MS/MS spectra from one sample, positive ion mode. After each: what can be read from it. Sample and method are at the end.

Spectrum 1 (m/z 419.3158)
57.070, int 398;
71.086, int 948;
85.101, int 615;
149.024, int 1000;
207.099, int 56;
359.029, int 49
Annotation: Formula only (level 4): C26H42O4, [M+H]+.
Peak assignments: m/z 57.070 C4H9+; m/z 71.086 C5H11+; m/z 85.101 C6H13+; m/z 149.024 C8H5O3+

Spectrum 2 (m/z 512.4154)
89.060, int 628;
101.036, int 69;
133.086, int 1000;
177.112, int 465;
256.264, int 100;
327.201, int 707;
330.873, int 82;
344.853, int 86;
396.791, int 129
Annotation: Ion C26H58NO8+, likely [M+NH4]+ of C26H54O8; structure open. Class: Organooxygen compounds. (p = 0.94).
Peak assignments: m/z 89.060 C4H9O2+; m/z 133.086 C6H13O3+; m/z 177.112 C8H17O4+; m/z 256.264 C16H34NO+; m/z 327.201 C14H31O8+
Chance of each structure for C26H54O8 [M+NH4]+: Dodecylheptaglycol, CCCCCCCCCCCCOCCOCCOCCOCCOCCOCCOCCO (0.30); CCCCCCCCCCC(C)OCCOCCOCCOCCOCCOCCOCCO (in silico) (0.05); other (0.65)

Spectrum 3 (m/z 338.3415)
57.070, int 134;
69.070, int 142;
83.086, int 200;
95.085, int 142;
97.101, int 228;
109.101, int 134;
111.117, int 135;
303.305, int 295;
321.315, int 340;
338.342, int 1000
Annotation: Lipid FA 22:1 amide (C22H43NO, [M+H]+), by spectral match. Double-bond position and branching are not determined. Compound class: fatty acid amide.
Peak assignments: m/z 57.070 C4H9+; m/z 69.070 C5H9+; m/z 83.086 C6H11+; m/z 95.085 C7H11+; m/z 97.101 C7H13+; m/z 109.101 C8H13+; m/z 111.117 C8H15+; m/z 303.305 C22H39+; m/z 321.315 C22H41O+; m/z 338.342 C22H44NO+ (precursor)

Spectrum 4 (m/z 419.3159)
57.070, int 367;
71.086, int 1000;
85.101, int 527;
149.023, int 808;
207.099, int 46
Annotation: Ion C26H43O4+; neutral C26H42O4, RDBE 6; structure open.
Peak assignments: m/z 57.070 C4H9+; m/z 71.086 C5H11+; m/z 85.101 C6H13+; m/z 149.023 C8H5O3+

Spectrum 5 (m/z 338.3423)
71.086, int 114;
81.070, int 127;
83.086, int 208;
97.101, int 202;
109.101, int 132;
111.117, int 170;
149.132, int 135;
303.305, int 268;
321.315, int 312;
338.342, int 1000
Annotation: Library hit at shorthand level: FA 22:1 amide | C22H43NO | [M+H]+. Compound class: fatty acid amide.
Peak assignments: m/z 71.086 C5H11+; m/z 81.070 C6H9+; m/z 83.086 C6H11+; m/z 97.101 C7H13+; m/z 109.101 C8H13+; m/z 111.117 C8H15+; m/z 149.132 C11H17+; m/z 303.305 C22H39+; m/z 321.315 C22H41O+; m/z 338.342 C22H44NO+ (precursor)

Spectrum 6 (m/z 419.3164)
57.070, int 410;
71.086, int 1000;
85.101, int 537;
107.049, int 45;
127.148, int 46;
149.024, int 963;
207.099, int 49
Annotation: Precursor ion composition C26H43O4+; no structure assigned.
Peak assignments: m/z 57.070 C4H9+; m/z 71.086 C5H11+; m/z 85.101 C6H13+; m/z 107.049 C7H7O+; m/z 127.148 C9H19+; m/z 149.024 C8H5O3+

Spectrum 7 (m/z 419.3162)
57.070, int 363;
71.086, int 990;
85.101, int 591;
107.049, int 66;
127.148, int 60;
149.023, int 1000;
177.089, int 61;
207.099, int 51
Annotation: Precursor ion composition C26H43O4+; no structure assigned.
Peak assignments: m/z 57.070 C4H9+; m/z 71.086 C5H11+; m/z 85.101 C6H13+; m/z 107.049 C7H7O+; m/z 127.148 C9H19+; m/z 149.023 C8H5O3+

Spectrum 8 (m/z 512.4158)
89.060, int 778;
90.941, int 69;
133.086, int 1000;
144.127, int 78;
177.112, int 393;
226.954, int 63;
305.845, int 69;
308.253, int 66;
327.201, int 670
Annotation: Ion C26H58NO8+, likely [M+NH4]+ of C26H54O8; structure open. Class: Organooxygen compounds. (p = 0.95).
Peak assignments: m/z 89.060 C4H9O2+; m/z 133.086 C6H13O3+; m/z 177.112 C8H17O4+; m/z 327.201 C14H31O8+
Chance of each structure for C26H54O8 [M+NH4]+: Dodecylheptaglycol, CCCCCCCCCCCCOCCOCCOCCOCCOCCOCCOCCO (0.30); CCCCCCCCCCC(C)OCCOCCOCCOCCOCCOCCOCCO (in silico) (0.05); other (0.65)

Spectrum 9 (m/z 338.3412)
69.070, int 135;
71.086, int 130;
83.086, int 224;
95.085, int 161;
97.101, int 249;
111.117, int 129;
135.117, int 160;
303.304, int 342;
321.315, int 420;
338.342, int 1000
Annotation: [M+H]+ of FA 22:1 amide, C22H43NO; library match, given at the level the spectrum supports. Compound class: fatty acid amide.
Peak assignments: m/z 69.070 C5H9+; m/z 71.086 C5H11+; m/z 83.086 C6H11+; m/z 95.085 C7H11+; m/z 97.101 C7H13+; m/z 111.117 C8H15+; m/z 135.117 C10H15+; m/z 303.304 C22H39+; m/z 321.315 C22H41O+; m/z 338.342 C22H44NO+ (precursor)

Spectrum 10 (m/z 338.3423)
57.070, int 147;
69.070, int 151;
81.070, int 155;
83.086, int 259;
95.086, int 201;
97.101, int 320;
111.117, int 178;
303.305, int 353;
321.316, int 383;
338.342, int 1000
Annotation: Lipid FA 22:1 amide (C22H43NO, [M+H]+), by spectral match. Belongs to fatty acid amide.
Peak assignments: m/z 57.070 C4H9+; m/z 69.070 C5H9+; m/z 81.070 C6H9+; m/z 83.086 C6H11+; m/z 95.086 C7H11+; m/z 97.101 C7H13+; m/z 111.117 C8H15+; m/z 303.305 C22H39+; m/z 321.316 C22H41O+; m/z 338.342 C22H44NO+ (precursor)

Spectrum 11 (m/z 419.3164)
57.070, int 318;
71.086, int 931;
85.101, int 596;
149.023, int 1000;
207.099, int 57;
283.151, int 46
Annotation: Formula only (level 4): C26H42O4, [M+H]+.
Peak assignments: m/z 57.070 C4H9+; m/z 71.086 C5H11+; m/z 85.101 C6H13+; m/z 149.023 C8H5O3+

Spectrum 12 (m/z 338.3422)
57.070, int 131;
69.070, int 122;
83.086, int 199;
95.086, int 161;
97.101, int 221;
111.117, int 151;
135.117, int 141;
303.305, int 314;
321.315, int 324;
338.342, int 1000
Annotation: C22H43NO, seen as [M+H]+: FA 22:1 amide. Belongs to fatty acid amide.
Peak assignments: m/z 57.070 C4H9+; m/z 69.070 C5H9+; m/z 83.086 C6H11+; m/z 95.086 C7H11+; m/z 97.101 C7H13+; m/z 111.117 C8H15+; m/z 135.117 C10H15+; m/z 303.305 C22H39+; m/z 321.315 C22H41O+; m/z 338.342 C22H44NO+ (precursor)

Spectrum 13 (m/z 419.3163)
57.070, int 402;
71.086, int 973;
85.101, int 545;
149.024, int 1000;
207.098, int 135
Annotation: Formula C26H42O4 ([M+H]+), rings plus double bonds: 6. No structure assigned.
Peak assignments: m/z 57.070 C4H9+; m/z 71.086 C5H11+; m/z 85.101 C6H13+; m/z 149.024 C8H5O3+

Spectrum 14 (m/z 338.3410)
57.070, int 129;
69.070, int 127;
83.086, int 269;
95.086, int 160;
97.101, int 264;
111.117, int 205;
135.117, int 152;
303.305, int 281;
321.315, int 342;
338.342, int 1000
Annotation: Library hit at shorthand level: FA 22:1 amide | C22H43NO | [M+H]+. (fatty acid amide).
Peak assignments: m/z 57.070 C4H9+; m/z 69.070 C5H9+; m/z 83.086 C6H11+; m/z 95.086 C7H11+; m/z 97.101 C7H13+; m/z 111.117 C8H15+; m/z 135.117 C10H15+; m/z 303.305 C22H39+; m/z 321.315 C22H41O+; m/z 338.342 C22H44NO+ (precursor)

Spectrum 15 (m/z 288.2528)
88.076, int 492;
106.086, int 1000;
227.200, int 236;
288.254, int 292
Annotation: Lauryl diethanolamide, CCCCCCCCCCCC(=O)N(CCO)CCO or a close isomer (C16H33NO3, [M+H]+). Class: Fatty Acyls. (p = 0.99).
Peak assignments: m/z 88.076 C4H10NO+; m/z 106.086 C4H12NO2+; m/z 227.200 C14H27O2+; m/z 288.254 C16H34NO3+ (precursor)
Chance of each structure for C16H33NO3 [M+H]+: Lauryl diethanolamide, CCCCCCCCCCCC(=O)N(CCO)CCO (0.16); other (0.84)

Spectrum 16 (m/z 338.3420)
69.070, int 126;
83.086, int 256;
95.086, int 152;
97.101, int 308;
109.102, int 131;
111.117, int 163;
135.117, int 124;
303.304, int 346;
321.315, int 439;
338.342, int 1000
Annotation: FA 22:1 amide, C22H43NO, [M+H]+ (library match). Class: fatty acid amide.
Peak assignments: m/z 69.070 C5H9+; m/z 83.086 C6H11+; m/z 95.086 C7H11+; m/z 97.101 C7H13+; m/z 109.102 C8H13+; m/z 111.117 C8H15+; m/z 135.117 C10H15+; m/z 303.304 C22H39+; m/z 321.315 C22H41O+; m/z 338.342 C22H44NO+ (precursor)

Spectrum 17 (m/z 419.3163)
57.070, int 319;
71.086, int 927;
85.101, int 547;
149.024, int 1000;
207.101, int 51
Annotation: C26H43O4+ fits the precursor and fragments; [M+H]+ of C26H42O4. Structure not assigned.
Peak assignments: m/z 57.070 C4H9+; m/z 71.086 C5H11+; m/z 85.101 C6H13+; m/z 149.024 C8H5O3+

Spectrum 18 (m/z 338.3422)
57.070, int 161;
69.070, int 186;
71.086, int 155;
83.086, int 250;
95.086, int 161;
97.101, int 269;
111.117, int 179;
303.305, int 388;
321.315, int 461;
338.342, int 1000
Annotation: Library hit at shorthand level: FA 22:1 amide | C22H43NO | [M+H]+. The chain is known only by its carbons and double bonds. Compound class: fatty acid amide.
Peak assignments: m/z 57.070 C4H9+; m/z 69.070 C5H9+; m/z 71.086 C5H11+; m/z 83.086 C6H11+; m/z 95.086 C7H11+; m/z 97.101 C7H13+; m/z 111.117 C8H15+; m/z 303.305 C22H39+; m/z 321.315 C22H41O+; m/z 338.342 C22H44NO+ (precursor)

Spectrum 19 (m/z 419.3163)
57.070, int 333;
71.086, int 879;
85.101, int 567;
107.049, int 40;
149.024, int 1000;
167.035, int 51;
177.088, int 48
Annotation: Level 4: C26H42O4 | [M+H]+.
Peak assignments: m/z 57.070 C4H9+; m/z 71.086 C5H11+; m/z 85.101 C6H13+; m/z 107.049 C7H7O+; m/z 149.024 C8H5O3+; m/z 167.035 C8H7O4+

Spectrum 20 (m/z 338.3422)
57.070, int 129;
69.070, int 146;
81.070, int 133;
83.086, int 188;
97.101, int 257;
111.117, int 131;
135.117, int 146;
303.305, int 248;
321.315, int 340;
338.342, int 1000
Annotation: [M+H]+ of FA 22:1 amide, C22H43NO; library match, given at the level the spectrum supports. The chain is known only by its carbons and double bonds. Compound class: fatty acid amide.
Peak assignments: m/z 57.070 C4H9+; m/z 69.070 C5H9+; m/z 81.070 C6H9+; m/z 83.086 C6H11+; m/z 97.101 C7H13+; m/z 111.117 C8H15+; m/z 135.117 C10H15+; m/z 303.305 C22H39+; m/z 321.315 C22H41O+; m/z 338.342 C22H44NO+ (precursor)

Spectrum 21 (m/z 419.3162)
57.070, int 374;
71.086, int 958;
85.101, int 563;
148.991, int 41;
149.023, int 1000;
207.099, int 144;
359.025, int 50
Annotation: Formula C26H42O4 ([M+H]+), rings plus double bonds: 6. No structure assigned.
Peak assignments: m/z 57.070 C4H9+; m/z 71.086 C5H11+; m/z 85.101 C6H13+; m/z 149.023 C8H5O3+

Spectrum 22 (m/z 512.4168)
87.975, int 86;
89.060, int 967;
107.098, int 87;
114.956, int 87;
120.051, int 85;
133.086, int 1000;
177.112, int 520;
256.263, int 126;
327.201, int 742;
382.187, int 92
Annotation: Ion C26H58NO8+, likely [M+NH4]+ of C26H54O8; structure open. Class: Organooxygen compounds. (p = 0.94).
Peak assignments: m/z 89.060 C4H9O2+; m/z 133.086 C6H13O3+; m/z 177.112 C8H17O4+; m/z 256.263 C16H34NO+; m/z 327.201 C14H31O8+
Chance of each structure for C26H54O8 [M+NH4]+: Dodecylheptaglycol, CCCCCCCCCCCCOCCOCCOCCOCCOCCOCCOCCO (0.30); CCCCCCCCCCC(C)OCCOCCOCCOCCOCCOCCOCCO (in silico) (0.05); other (0.65)

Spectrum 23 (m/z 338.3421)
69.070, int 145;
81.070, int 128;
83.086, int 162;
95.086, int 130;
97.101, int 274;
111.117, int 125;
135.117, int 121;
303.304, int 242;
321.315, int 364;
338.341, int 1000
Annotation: C22H43NO, seen as [M+H]+: FA 22:1 amide. Belongs to fatty acid amide.
Peak assignments: m/z 69.070 C5H9+; m/z 81.070 C6H9+; m/z 83.086 C6H11+; m/z 95.086 C7H11+; m/z 97.101 C7H13+; m/z 111.117 C8H15+; m/z 135.117 C10H15+; m/z 321.315 C22H41O+; m/z 338.341 C22H44NO+ (precursor)

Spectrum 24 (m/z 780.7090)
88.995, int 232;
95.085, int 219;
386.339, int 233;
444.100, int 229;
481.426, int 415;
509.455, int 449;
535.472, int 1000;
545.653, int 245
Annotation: Tentative composition C48H94NO6+.
Peak assignments: m/z 95.085 C7H11+; m/z 481.426 C30H57O4+; m/z 535.472 C34H63O4+

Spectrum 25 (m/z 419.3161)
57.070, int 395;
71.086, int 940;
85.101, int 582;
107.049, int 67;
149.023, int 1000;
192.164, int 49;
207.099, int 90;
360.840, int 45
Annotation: Ion C26H43O4+; neutral C26H42O4, RDBE 6; structure open.
Peak assignments: m/z 57.070 C4H9+; m/z 71.086 C5H11+; m/z 85.101 C6H13+; m/z 107.049 C7H7O+; m/z 149.023 C8H5O3+

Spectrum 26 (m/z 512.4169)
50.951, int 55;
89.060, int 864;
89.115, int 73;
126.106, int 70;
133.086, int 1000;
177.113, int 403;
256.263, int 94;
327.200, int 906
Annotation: Ion C26H58NO8+, likely [M+NH4]+ of C26H54O8; structure open. Class: Organooxygen compounds. (p = 0.95).
Peak assignments: m/z 89.060 C4H9O2+; m/z 133.086 C6H13O3+; m/z 177.113 C8H17O4+; m/z 256.263 C16H34NO+
Chance of each structure for C26H54O8 [M+NH4]+: Dodecylheptaglycol, CCCCCCCCCCCCOCCOCCOCCOCCOCCOCCOCCO (0.30); CCCCCCCCCCC(C)OCCOCCOCCOCCOCCOCCOCCO (in silico) (0.05); other (0.65)

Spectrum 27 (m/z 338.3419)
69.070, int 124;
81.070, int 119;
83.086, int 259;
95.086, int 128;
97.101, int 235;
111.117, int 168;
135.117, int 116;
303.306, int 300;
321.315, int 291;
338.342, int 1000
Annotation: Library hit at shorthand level: FA 22:1 amide | C22H43NO | [M+H]+. Class: fatty acid amide.
Peak assignments: m/z 69.070 C5H9+; m/z 81.070 C6H9+; m/z 83.086 C6H11+; m/z 95.086 C7H11+; m/z 97.101 C7H13+; m/z 111.117 C8H15+; m/z 135.117 C10H15+; m/z 303.306 C22H39+; m/z 321.315 C22H41O+; m/z 338.342 C22H44NO+ (precursor)

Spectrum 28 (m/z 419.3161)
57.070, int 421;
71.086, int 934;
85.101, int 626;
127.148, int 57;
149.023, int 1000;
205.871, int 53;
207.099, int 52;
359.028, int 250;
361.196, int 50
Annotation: Formula only (level 4): C26H42O4, [M+H]+.
Peak assignments: m/z 57.070 C4H9+; m/z 71.086 C5H11+; m/z 85.101 C6H13+; m/z 127.148 C9H19+; m/z 149.023 C8H5O3+

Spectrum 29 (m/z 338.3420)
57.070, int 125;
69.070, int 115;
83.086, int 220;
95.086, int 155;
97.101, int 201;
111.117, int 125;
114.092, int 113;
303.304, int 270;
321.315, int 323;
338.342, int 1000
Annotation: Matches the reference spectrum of FA 22:1 amide: C22H43NO, ion [M+H]+. (fatty acid amide).
Peak assignments: m/z 57.070 C4H9+; m/z 69.070 C5H9+; m/z 83.086 C6H11+; m/z 95.086 C7H11+; m/z 97.101 C7H13+; m/z 111.117 C8H15+; m/z 114.092 C6H12NO+; m/z 303.304 C22H39+; m/z 321.315 C22H41O+; m/z 338.342 C22H44NO+ (precursor)

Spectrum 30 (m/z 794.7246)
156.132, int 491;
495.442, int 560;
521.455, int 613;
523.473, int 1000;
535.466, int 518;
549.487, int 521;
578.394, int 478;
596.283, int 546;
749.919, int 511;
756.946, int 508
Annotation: Lipid: TG 46:1 (C49H92O6, [M+NH4]+).
Peak assignments: m/z 495.442 C31H59O4+; m/z 523.473 C33H63O4+; m/z 549.487 C35H65O4+

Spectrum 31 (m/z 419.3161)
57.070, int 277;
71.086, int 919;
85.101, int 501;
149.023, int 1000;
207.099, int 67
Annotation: Level 4: C26H42O4 | [M+H]+.
Peak assignments: m/z 57.070 C4H9+; m/z 71.086 C5H11+; m/z 85.101 C6H13+; m/z 149.023 C8H5O3+

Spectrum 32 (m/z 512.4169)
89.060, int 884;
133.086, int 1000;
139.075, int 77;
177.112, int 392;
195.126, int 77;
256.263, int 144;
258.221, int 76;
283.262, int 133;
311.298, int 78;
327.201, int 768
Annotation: Ion C26H58NO8+, likely [M+NH4]+ of C26H54O8; structure open. Class: Organooxygen compounds. (p = 0.94).
Peak assignments: m/z 89.060 C4H9O2+; m/z 133.086 C6H13O3+; m/z 139.075 C8H11O2+; m/z 177.112 C8H17O4+; m/z 256.263 C16H34NO+; m/z 327.201 C14H31O8+
Chance of each structure for C26H54O8 [M+NH4]+: Dodecylheptaglycol, CCCCCCCCCCCCOCCOCCOCCOCCOCCOCCOCCO (0.30); CCCCCCCCCCC(C)OCCOCCOCCOCCOCCOCCOCCO (in silico) (0.05); other (0.65)

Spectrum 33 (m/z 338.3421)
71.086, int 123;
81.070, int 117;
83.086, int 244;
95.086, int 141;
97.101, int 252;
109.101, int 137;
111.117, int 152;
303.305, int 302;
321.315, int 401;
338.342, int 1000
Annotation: FA 22:1 amide, C22H43NO, [M+H]+ (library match). Belongs to fatty acid amide.
Peak assignments: m/z 71.086 C5H11+; m/z 81.070 C6H9+; m/z 83.086 C6H11+; m/z 95.086 C7H11+; m/z 97.101 C7H13+; m/z 109.101 C8H13+; m/z 111.117 C8H15+; m/z 303.305 C22H39+; m/z 321.315 C22H41O+; m/z 338.342 C22H44NO+ (precursor)

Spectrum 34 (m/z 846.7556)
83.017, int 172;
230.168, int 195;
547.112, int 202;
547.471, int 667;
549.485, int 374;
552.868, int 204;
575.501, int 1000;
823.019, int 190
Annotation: triacylglycerol; TG 50:3; C53H96O6; [M+NH4]+.
Peak assignments: m/z 230.168 C16H22O+•; m/z 547.471 C35H63O4+

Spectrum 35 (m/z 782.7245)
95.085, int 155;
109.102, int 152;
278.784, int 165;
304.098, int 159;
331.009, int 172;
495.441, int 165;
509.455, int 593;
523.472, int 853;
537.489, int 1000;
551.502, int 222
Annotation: triacylglycerol; TG 45:0; C48H92O6; [M+NH4]+.
Peak assignments: m/z 95.085 C7H11+; m/z 109.102 C8H13+; m/z 495.441 C31H59O4+; m/z 523.472 C33H63O4+; m/z 537.489 C34H65O4+; m/z 551.502 C35H67O4+

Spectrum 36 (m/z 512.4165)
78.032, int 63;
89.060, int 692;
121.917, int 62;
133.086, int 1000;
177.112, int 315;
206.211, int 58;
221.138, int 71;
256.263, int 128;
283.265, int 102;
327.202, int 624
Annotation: Ion C26H58NO8+, likely [M+NH4]+ of C26H54O8; structure open. Class: Organooxygen compounds. (p = 0.94).
Peak assignments: m/z 89.060 C4H9O2+; m/z 133.086 C6H13O3+; m/z 177.112 C8H17O4+; m/z 221.138 C10H21O5+; m/z 256.263 C16H34NO+; m/z 327.202 C14H31O8+
Chance of each structure for C26H54O8 [M+NH4]+: Dodecylheptaglycol, CCCCCCCCCCCCOCCOCCOCCOCCOCCOCCOCCO (0.30); CCCCCCCCCCC(C)OCCOCCOCCOCCOCCOCCOCCO (in silico) (0.05); other (0.65)

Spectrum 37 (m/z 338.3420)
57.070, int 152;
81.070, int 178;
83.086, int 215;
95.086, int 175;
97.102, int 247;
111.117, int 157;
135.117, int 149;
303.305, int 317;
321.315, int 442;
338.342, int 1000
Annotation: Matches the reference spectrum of FA 22:1 amide: C22H43NO, ion [M+H]+. (fatty acid amide).
Peak assignments: m/z 57.070 C4H9+; m/z 81.070 C6H9+; m/z 83.086 C6H11+; m/z 95.086 C7H11+; m/z 97.102 C7H13+; m/z 111.117 C8H15+; m/z 135.117 C10H15+; m/z 303.305 C22H39+; m/z 321.315 C22H41O+; m/z 338.342 C22H44NO+ (precursor)

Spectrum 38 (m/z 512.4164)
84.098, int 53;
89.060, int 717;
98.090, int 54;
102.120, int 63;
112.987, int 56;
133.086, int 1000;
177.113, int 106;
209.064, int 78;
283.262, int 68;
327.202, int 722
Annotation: Ion C26H58NO8+, likely [M+NH4]+ of C26H54O8; structure open. Class: Organooxygen compounds. (p = 0.94).
Peak assignments: m/z 89.060 C4H9O2+; m/z 112.987 C4HO4+; m/z 133.086 C6H13O3+; m/z 177.113 C8H17O4+; m/z 327.202 C14H31O8+
Chance of each structure for C26H54O8 [M+NH4]+: Dodecylheptaglycol, CCCCCCCCCCCCOCCOCCOCCOCCOCCOCCOCCO (0.30); CCCCCCCCCCC(C)OCCOCCOCCOCCOCCOCCOCCO (in silico) (0.05); other (0.65)

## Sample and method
Organism or sample type: Homo sapiens
Acquired on: Thermo Q Exactive Orbitrap
Method: positive polarity, reversed-phase C18
Material: LNCaP AI cells
Extract: butanol-methanol (1:1)
Sample: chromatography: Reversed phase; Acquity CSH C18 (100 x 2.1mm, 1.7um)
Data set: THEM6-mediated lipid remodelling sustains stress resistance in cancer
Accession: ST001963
